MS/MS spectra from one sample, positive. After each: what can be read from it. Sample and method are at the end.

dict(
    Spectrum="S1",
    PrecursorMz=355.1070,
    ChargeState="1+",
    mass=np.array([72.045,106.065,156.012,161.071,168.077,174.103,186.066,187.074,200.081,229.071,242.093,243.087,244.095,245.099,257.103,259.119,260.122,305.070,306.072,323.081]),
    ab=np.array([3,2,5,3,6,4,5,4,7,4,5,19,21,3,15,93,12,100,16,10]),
    label=["","","C6H6NO2S+ (loss of C8H13N3O3)","","C7H10N3O2+ (loss of C7H9NO3S)","C10H12N3+ (loss of C4H7NO5S)","C10H8N3O+ (loss of C4H11NO4S)","","C11H10N3O+ (loss of C3H9NO4S)","C11H9N4O2+ (loss of C3H10O3S)","C13H12N3O2+ (loss of CH7NO3S)","C12H11N4O2+ (loss of C2H8O3S)","C12H12N4O2+•","","C13H13N4O2+ (loss of CH6O3S)","C13H15N4O2+ (loss of CH4O3S)","","C13H13N4O3S+ (loss of CH6O2)","","C13H15N4O4S+ (loss of CH4O)"]
)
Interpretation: Likely formula C14H18N4O5S ([M+H]+, ion C14H19N4O5S+). Observed at 2.9 min.

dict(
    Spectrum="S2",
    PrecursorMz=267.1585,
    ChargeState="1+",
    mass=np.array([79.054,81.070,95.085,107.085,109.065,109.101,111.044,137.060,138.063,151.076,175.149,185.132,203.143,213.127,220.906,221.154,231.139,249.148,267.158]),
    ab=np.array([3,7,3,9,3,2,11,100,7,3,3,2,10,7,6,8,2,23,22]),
    label=["","C6H9+ (loss of C9H14O4)","","C8H11+ (loss of C7H12O4)","","","C6H7O2+ (loss of C9H16O2)","C8H9O2+ (loss of C7H14O2)","","","","","C14H19O+ (loss of CH2O2 + H2O)","C15H17O+ (loss of 3 H2O)","","C14H21O2+ (loss of CH2O2)","","C15H21O3+ (loss of H2O)","C15H23O4+ (precursor)"]
)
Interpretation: Composition C15H23O4+; not identified further. Observed at 3.0 min.

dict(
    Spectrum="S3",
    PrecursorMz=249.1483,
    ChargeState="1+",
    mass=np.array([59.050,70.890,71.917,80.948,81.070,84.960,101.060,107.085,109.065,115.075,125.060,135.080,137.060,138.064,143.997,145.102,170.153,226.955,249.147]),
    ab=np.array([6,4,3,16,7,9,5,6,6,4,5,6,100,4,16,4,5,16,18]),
    label=["C3H7O+ (loss of C12H14O2)","","","","C6H9+ (loss of C9H12O3)","","C5H9O2+ (loss of C10H12O)","C8H11+ (loss of C7H10O3)","C7H9O+ (loss of C8H12O2)","C6H11O2+ (loss of C9H10O)","C7H9O2+ (loss of C8H12O)","C9H11O+ (loss of C6H10O2)","C8H9O2+ (loss of C7H12O)","","","C11H13+ (loss of C4H8O3)","","","C15H21O3+ (precursor)"]
)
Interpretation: Composition C15H21O3+; not identified further. Observed at 3.0 min.

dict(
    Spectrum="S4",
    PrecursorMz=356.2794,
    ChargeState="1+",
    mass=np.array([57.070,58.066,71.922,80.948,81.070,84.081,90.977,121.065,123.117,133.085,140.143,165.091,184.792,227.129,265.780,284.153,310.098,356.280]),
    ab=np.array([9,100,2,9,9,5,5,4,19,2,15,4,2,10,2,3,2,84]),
    label=["C4H9+","C3H8N+","","","C6H9+","C5H10N+","","","C9H15+","","C9H18N+","","","","","","","C20H38NO4+ (precursor)"]
)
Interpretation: Likely formula C20H37NO4 ([M+H]+, ion C20H38NO4+). Likely class: Fatty Acyls. Observed at 3.1 min.
Ranked candidates for C20H37NO4 [M+H]+: COC(=O)CCCCCCCCC(=O)OC1CC(C)(C)NC(C)(C)C1 (in silico) 0.11; CCC(C)(CC(C)(C)C(=O)OC)C(=O)OC1CC(C)(C)NC(C)(C)C1 0.03; other 0.86

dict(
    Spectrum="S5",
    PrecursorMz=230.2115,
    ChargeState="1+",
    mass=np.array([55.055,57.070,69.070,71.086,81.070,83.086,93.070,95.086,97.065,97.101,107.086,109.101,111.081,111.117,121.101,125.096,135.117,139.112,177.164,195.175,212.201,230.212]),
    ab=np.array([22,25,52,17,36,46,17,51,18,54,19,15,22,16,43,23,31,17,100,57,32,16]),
    label=["C4H7+ (loss of C9H21NO2)","C4H9+ (loss of C9H19NO2)","C5H9+ (loss of C8H19NO2)","C5H11+ (loss of C8H17NO2)","C6H9+ (loss of C7H19NO2)","C6H11+ (loss of C7H17NO2)","C7H9+ (loss of C6H19NO2)","C7H11+ (loss of C6H17NO2)","C6H9O+ (loss of C7H19NO)","C7H13+ (loss of C6H15NO2)","C8H11+ (loss of C5H17NO2)","C8H13+ (loss of C5H15NO2)","C7H11O+ (loss of C6H17NO)","C8H15+ (loss of C5H13NO2)","C9H13+ (loss of C4H15NO2)","C8H13O+ (loss of C5H15NO)","C10H15+ (loss of C3H13NO2)","","C13H21+ (loss of 2 H2O + NH3)","C13H23O+ (loss of H2O + NH3)","C13H26NO+ (loss of H2O)","C13H28NO2+ (precursor)"]
)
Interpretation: Composition C13H28NO2+; not identified further. Likely class: Fatty Acyls. Observed at 3.1 min.

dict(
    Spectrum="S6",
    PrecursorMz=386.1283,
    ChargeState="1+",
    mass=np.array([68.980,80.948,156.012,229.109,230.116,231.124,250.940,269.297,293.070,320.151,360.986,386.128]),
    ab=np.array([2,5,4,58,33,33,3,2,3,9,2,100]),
    label=["","","C6H6NO2S+","C12H13N4O+ (loss of C6H7NO2S)","C12H14N4O+•","C12H15N4O+ (loss of C6H5NO2S)","","","C12H13N4O3S+ (loss of C6H7N)","C18H18N5O+ (loss of H2O2S)","","C18H20N5O3S+ (precursor)"]
)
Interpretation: Likely formula C18H19N5O3S ([M+H]+, ion C18H20N5O3S+). Observed at 3.2 min.
Ranked candidates for C18H19N5O3S [M+H]+: Nc1ccc(S(=O)(=O)Nc2nc3ccccc3nc2N2CCOCC2)cc1 0.11; other 0.89

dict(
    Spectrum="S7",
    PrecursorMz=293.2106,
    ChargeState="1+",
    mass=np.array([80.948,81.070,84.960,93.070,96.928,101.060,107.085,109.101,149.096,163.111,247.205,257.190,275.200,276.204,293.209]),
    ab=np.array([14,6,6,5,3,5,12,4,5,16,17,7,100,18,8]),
    label=["","C6H9+","","C7H9+","","C5H9O2+ (loss of C13H20O)","C8H11+ (loss of C10H18O3)","C8H13+ (loss of C10H16O3)","C10H13O+ (loss of C8H16O2)","C11H15O+ (loss of C7H14O2)","C17H27O+ (loss of CH2O2)","C18H25O+ (loss of 2 H2O)","C18H27O2+ (loss of H2O)","","C18H29O3+ (precursor)"]
)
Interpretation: Composition C18H29O3+; not identified further. Likely class: Fatty Acyls. Observed at 3.3 min.

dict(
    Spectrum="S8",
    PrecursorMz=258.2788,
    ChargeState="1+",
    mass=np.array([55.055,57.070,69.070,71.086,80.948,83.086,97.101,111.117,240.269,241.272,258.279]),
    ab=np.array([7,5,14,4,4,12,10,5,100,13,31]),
    label=["C4H7+","C4H9+","C5H9+ (loss of C11H27NO)","C5H11+ (loss of C11H25NO)","","C6H11+ (loss of C10H25NO)","C7H13+ (loss of C9H23NO)","C8H15+ (loss of C8H21NO)","C16H34N+ (loss of H2O)","","C16H36NO+ (precursor)"]
)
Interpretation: Likely formula C16H35NO ([M+H]+, ion C16H36NO+). Observed at 3.3 min.
Ranked candidates for C16H35NO [M+H]+: 1-aminohexadecan-2-ol, CCCCCCCCCCCCCCC(O)CN 0.22; CCCCCCCCCCCCC(O)CCCN (in silico) 0.03; other 0.75

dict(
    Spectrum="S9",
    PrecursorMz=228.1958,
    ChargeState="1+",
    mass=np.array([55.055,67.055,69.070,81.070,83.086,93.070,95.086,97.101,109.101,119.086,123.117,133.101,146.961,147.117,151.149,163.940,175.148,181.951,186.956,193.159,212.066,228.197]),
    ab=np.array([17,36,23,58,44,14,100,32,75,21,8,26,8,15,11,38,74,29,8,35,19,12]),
    label=["C4H7+ (loss of C9H19NO2)","C5H7+ (loss of C8H19NO2)","C5H9+ (loss of C8H17NO2)","C6H9+ (loss of C7H17NO2)","C6H11+ (loss of C7H15NO2)","C7H9+ (loss of C6H17NO2)","C7H11+ (loss of C6H15NO2)","C7H13+ (loss of C6H13NO2)","C8H13+ (loss of C5H13NO2)","C9H11+ (loss of C4H15NO2)","C9H15+ (loss of C4H11NO2)","C10H13+ (loss of C3H13NO2)","","C11H15+ (loss of C2H11NO2)","C11H19+ (loss of C2H7NO2)","","C13H19+ (loss of 2 H2O + NH3)","","","C13H21O+ (loss of H2O + NH3)","","C13H26NO2+ (precursor)"]
)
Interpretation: Composition C13H26NO2+; not identified further. Observed at 3.3 min.

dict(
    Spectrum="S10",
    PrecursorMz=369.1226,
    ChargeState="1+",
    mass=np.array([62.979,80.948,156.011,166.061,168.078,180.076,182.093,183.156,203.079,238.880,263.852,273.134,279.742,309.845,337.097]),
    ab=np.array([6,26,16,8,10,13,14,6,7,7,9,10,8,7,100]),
    label=["","","C6H6NO2S+","C7H8N3O2+","C7H10N3O2+","C8H10N3O2+ (loss of C7H11NO3S)","C8H12N3O2+ (loss of C7H9NO3S)","","","","","","","","C14H17N4O4S+ (loss of CH4O)"]
)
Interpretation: Likely formula C15H20N4O5S ([M+H]+, ion C15H21N4O5S+). Likely class: Benzene and substituted derivatives. Observed at 3.4 min.

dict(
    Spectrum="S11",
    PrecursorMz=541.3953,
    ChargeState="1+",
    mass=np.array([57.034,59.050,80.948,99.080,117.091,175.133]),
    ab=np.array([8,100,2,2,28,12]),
    label=["C3H5O+","C3H7O+","","","C6H13O2+","C9H19O3+"]
)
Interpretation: [M+H]+ of PPG (9) (C27H56O10); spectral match. O(CC(C)O)C(C)COC(C)COC(C)COC(C)COC(C)COC(C)COC(C)COC(C)CO. Observed at 3.5 min.

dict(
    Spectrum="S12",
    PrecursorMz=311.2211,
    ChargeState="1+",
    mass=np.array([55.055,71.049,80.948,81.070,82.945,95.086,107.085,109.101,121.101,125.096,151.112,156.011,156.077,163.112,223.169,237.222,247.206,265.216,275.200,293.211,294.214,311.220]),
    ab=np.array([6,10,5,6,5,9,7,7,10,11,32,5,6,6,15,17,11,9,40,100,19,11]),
    label=["C4H7+","C4H7O+","","C6H9+","","C7H11+","C8H11+","C8H13+","C9H13+ (loss of C9H18O4)","C8H13O+ (loss of C10H18O3)","C10H15O+ (loss of C8H16O3)","","","C11H15O+ (loss of C7H16O3)","C14H23O2+ (loss of C4H8O2)","C16H29O+ (loss of C2H2O3)","C17H27O+ (loss of CH2O2 + H2O)","C17H29O2+ (loss of CH2O2)","C18H27O2+ (loss of 2 H2O)","C18H29O3+ (loss of H2O)","","C18H31O4+ (precursor)"]
)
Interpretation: Composition C18H31O4+; not identified further. Observed at 3.5 min.

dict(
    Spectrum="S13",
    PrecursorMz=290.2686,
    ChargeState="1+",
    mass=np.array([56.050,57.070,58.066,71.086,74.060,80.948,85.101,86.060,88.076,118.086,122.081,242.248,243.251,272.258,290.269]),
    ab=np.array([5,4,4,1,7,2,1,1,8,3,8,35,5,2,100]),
    label=["C3H6N+","C4H9+","C3H8N+","C5H11+","C3H8NO+","","","","C4H10NO+","C5H12NO2+ (loss of C11H24O)","C4H12NO3+ (loss of C12H24)","C15H32NO+ (loss of CH4O2)","","C16H34NO2+ (loss of H2O)","C16H36NO3+ (precursor)"]
)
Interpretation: Composition C16H36NO3+; not identified further. Likely class: Organonitrogen compounds. Observed at 3.5 min.

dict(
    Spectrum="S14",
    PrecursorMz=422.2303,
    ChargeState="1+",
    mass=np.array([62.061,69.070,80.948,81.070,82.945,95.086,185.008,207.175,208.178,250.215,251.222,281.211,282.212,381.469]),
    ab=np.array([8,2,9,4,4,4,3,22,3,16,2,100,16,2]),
    label=["C2H8NO+","","","","","C7H11+","","C14H23O+","","","","C17H29O3+ (loss of C2H8NO4P)","",""]
)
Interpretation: Level 3: LPE 14:2 | C19H36NO7P | [M+H]+. Observed at 3.5 min.

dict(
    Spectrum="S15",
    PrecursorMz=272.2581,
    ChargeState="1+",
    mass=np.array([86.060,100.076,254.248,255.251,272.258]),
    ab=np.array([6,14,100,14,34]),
    label=["C4H8NO+ (loss of C12H26O)","C5H10NO+ (loss of C11H24O)","C16H32NO+ (loss of H2O)","","C16H34NO2+ (precursor)"]
)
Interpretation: Likely formula C16H33NO2 ([M+H]+, ion C16H34NO2+). Observed at 3.5 min.
Ranked candidates for C16H33NO2 [M+H]+: CCCCCCCCCCCCN1CCOC(O)C1 (in silico) 0.11; other 0.89

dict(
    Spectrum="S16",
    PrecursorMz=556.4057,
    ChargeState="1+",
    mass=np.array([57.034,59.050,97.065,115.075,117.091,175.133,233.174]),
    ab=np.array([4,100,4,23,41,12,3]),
    label=["","C3H7O+","","C6H11O2+","C6H13O2+","C9H19O3+",""]
)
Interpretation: Likely formula C27H54O10 ([M+NH4]+, ion C27H58NO10+). Observed at 3.5 min.
Ranked candidates for C27H54O10 [M+NH4]+: CC(O)COC(C)COC(C)COC(C)COC(C)COC(C)COC(C)COC(C)COCC1CO1 (in silico) 0.11; CC(CO)OCC(C)OCC(C)OCC(C)OCC(C)OCC(C)OCC(C)OCC(C)OCC1CO1 (in silico) 0.03; other 0.86

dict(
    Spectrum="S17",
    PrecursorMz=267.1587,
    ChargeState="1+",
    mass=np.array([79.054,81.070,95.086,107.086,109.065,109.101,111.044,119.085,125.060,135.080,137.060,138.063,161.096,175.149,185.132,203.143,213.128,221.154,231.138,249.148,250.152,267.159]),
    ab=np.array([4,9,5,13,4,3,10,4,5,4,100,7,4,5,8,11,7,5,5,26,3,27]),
    label=["","C6H9+ (loss of C9H14O4)","C7H11+ (loss of C8H12O4)","C8H11+ (loss of C7H12O4)","","","C6H7O2+ (loss of C9H16O2)","","C7H9O2+ (loss of C8H14O2)","","C8H9O2+ (loss of C7H14O2)","","C11H13O+ (loss of C4H10O3)","C13H19+ (loss of C2H4O4)","C14H17+ (loss of CH6O4)","C14H19O+ (loss of CH2O2 + H2O)","C15H17O+ (loss of 3 H2O)","C14H21O2+ (loss of CH2O2)","C15H19O2+ (loss of 2 H2O)","C15H21O3+ (loss of H2O)","","C15H23O4+ (precursor)"]
)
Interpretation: Composition C15H23O4+; not identified further. Observed at 3.6 min.

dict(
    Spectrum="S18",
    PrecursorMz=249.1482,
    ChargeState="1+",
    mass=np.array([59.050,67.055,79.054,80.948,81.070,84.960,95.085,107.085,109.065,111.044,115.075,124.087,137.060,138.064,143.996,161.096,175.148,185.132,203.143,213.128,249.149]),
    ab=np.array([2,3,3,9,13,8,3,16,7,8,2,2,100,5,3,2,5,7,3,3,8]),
    label=["","","","","C6H9+ (loss of C9H12O3)","","","C8H11+ (loss of C7H10O3)","C7H9O+ (loss of C8H12O2)","C6H7O2+ (loss of C9H14O)","","","C8H9O2+ (loss of C7H12O)","","","","C13H19+ (loss of C2H2O3)","C14H17+ (loss of CH2O2 + H2O)","","","C15H21O3+ (precursor)"]
)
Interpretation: Composition C15H21O3+; not identified further. Co-elutes with S17, which gives this ion as a fragment: possibly formed in the source. Observed at 3.6 min.

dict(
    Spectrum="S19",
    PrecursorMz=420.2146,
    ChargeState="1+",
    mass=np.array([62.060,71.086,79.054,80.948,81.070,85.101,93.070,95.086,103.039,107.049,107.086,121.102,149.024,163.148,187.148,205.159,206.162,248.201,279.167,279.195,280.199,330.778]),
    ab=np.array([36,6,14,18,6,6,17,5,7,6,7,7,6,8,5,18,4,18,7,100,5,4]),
    label=["C2H8NO+","C5H11+","C6H7+","","C6H9+","C6H13+","C7H9+","C7H11+","C4H7O3+","C7H7O+","C8H11+","C9H13+","C8H5O3+","C12H19+","C14H19+","C14H21O+","","C16H26NO+ (loss of C3H9O6P)","","C17H27O3+ (loss of C2H8NO4P)","",""]
)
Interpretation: lysophosphatidylethanolamine; LPE 14:3; C19H34NO7P; [M+H]+. Observed at 3.6 min.

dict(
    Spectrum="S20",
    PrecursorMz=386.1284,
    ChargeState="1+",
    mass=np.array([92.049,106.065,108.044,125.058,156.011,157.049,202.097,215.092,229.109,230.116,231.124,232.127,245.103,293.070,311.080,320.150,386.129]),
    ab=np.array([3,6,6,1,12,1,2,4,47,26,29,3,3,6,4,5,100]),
    label=["C6H6N+","C7H8N+","C6H6NO+","","C6H6NO2S+","","C11H12N3O+ (loss of C7H8N2O2S)","C11H11N4O+ (loss of C7H9NO2S)","C12H13N4O+ (loss of C6H7NO2S)","C12H14N4O+•","C12H15N4O+ (loss of C6H5NO2S)","","","C12H13N4O3S+ (loss of C6H7N)","","","C18H20N5O3S+ (precursor)"]
)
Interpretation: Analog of Sulfapyrazole (Cc1cc(NS(=O)(=O)c2ccc(N)cc2)n(-c2ccccc2)n1); mass difference +57.0215, +C2H3NO. That gives C18H19N5O3S ([M+H]+). Treat the relationship as a lead only. Observed at 3.6 min.

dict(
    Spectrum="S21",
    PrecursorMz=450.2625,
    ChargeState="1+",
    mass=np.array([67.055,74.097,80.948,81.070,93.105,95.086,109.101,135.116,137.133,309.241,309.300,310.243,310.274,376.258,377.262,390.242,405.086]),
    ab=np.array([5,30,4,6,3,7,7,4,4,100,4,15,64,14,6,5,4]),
    label=["C5H7+","C4H12N+","","C6H9+","","C7H11+","C8H13+","C10H15+","","","","","C19H36NO2+ (loss of C2H5O5P)","","","C19H37NO5P+ (loss of C2H4O2)",""]
)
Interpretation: LPE 16:2, C21H40NO7P, [M+H]+; lysophosphatidylethanolamine by its class-specific fragments. Observed at 3.7 min.

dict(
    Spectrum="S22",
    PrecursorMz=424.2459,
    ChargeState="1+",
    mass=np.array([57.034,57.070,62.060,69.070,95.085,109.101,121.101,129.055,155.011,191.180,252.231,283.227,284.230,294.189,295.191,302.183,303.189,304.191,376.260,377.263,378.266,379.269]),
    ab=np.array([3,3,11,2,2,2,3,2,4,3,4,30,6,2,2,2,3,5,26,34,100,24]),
    label=["","","C2H8NO+","","","","","","","","","C17H31O3+ (loss of C2H8NO4P)","","","","","","C18H26NO3+ (loss of CH13O4P)","","","",""]
)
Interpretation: lysophosphatidylethanolamine; LPE 14:1; C19H38NO7P; [M+H]+. The chain is known only by its carbons and double bonds. Observed at 3.7 min.

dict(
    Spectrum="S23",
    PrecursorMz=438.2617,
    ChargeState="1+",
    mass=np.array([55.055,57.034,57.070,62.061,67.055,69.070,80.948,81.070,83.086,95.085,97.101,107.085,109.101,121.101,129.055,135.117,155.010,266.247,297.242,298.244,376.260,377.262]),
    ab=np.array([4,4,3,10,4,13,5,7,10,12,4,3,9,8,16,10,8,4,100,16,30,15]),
    label=["","","","C2H8NO+","","C5H9+","","C6H9+","C6H11+","C7H11+","C7H13+","","C8H13+","C9H13+","C6H9O3+","C10H15+","C3H8O5P+","C17H32NO+ (loss of C3H9O6P)","C18H33O3+ (loss of C2H8NO4P)","","",""]
)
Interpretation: Level 3: LPE 15:1 | C20H40NO7P | [M+H]+. Observed at 3.8 min.

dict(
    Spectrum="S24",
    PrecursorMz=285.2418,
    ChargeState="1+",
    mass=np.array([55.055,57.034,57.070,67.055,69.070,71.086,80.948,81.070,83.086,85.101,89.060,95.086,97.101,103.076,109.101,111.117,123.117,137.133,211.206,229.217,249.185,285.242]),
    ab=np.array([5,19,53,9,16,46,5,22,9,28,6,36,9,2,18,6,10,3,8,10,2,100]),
    label=["C4H7+","C3H5O+","C4H9+","C5H7+","C5H9+","C5H11+","","C6H9+","C6H11+","C6H13+","","C7H11+ (loss of C10H22O3)","C7H13+ (loss of C10H20O3)","","C8H13+ (loss of C9H20O3)","C8H15+ (loss of C9H18O3)","C9H15+ (loss of C8H18O3)","C10H17+ (loss of C7H16O3)","C14H27O+ (loss of C3H6O2)","C14H29O2+ (loss of C3H4O)","","C17H33O3+ (precursor)"]
)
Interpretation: Composition C17H33O3+; not identified further. Likely class: Glycerolipids. Observed at 3.8 min.

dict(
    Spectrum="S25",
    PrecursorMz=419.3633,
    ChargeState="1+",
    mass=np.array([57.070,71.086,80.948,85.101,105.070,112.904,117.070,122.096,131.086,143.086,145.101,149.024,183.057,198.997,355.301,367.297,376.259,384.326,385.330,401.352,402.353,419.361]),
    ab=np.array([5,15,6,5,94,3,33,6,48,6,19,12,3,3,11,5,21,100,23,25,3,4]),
    label=["C4H9+","C5H11+","","C6H13+","C8H9+","","C9H9+","C8H12N+","C10H11+","C11H11+","C11H13+","","","","C25H39O+ (loss of CH8N2O)","","","C26H42NO+ (loss of H2O + NH3)","","C26H45N2O+ (loss of H2O)","","C26H47N2O2+ (precursor)"]
)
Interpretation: Composition C26H47N2O2+; not identified further. Observed at 3.8 min.

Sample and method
Sample origin: Leptospira
Instrument: Q Exactive
Study design: Leptospira was grown in two media (EMJH and a second medium, MM) and sampled after different cultivation times to determine how long cultivation is needed to detect enough molecules by mass spectrometry. Runs include a solvent blank, a standard mix and resuspension samples.
Preparation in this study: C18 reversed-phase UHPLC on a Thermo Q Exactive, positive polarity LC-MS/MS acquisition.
Sample: method: C18 RP-UHPLC Q Exactive positive mode; medium: EMJH medium
